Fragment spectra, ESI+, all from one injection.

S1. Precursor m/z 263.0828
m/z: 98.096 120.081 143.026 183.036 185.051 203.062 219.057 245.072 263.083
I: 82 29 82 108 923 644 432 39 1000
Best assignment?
Precursor ion composition C14H16O3P+; no structure assigned. tR 144 s.

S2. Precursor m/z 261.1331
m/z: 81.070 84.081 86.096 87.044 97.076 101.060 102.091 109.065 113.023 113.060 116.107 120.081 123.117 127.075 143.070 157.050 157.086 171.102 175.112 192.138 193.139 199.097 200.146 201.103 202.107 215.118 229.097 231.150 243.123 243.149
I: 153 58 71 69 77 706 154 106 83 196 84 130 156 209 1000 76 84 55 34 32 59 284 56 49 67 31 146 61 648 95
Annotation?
Best formula C12H20O6 as [M+H]+; not identified further. tR 142 s.
Fragment ions: 243.123 C12H19O5+ loss of H2O | 199.097 C10H15O4+ loss of C2H6O2 | 171.102 C9H15O3+ loss of C3H6O3 | 157.086 C8H13O3+ | 157.050 C7H9O4+ | 143.070 C7H11O3+ | 127.075 C7H11O2+ | 123.117 C9H15+ | 113.060 C6H9O2+ | 113.023 C5H5O3+ | 109.065 C7H9O+ | 101.060 C5H9O2+ | 87.044 C4H7O2+ | 81.070 C6H9+

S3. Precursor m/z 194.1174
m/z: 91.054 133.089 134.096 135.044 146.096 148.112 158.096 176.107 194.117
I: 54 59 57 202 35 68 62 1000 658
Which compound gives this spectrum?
Level 3: related to the [M+H]+ ion of 5-acetyl-2,6-dimethyl-2,3-dihydro-1H-pyridin-4-one, CC(=O)C1=C(C)NC(C)CC1=O, with +C2H2 (+26.0157 Da). Formula C11H15NO2, [M+H]+. The link is tentative. tR 160 s.
Fragment ions: 194.117 precursor | 176.107 C11H14NO+ loss of H2O | 158.096 C11H12N+ loss of 2 H2O | 148.112 C10H14N+ loss of CH2O2 | 146.096 C10H12N+ loss of CH4O2 | 134.096 C9H12N+ loss of C2H4O2 | 91.054 C7H7+

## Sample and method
Organism or sample type: Homo sapiens
Acquired on: Q Exactive
Clinical group: no disease reported
Method: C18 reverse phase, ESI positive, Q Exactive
Extract: methanol-water (1:1)
Material: tooth powder
Project: phase2 1000 teeth
MassIVE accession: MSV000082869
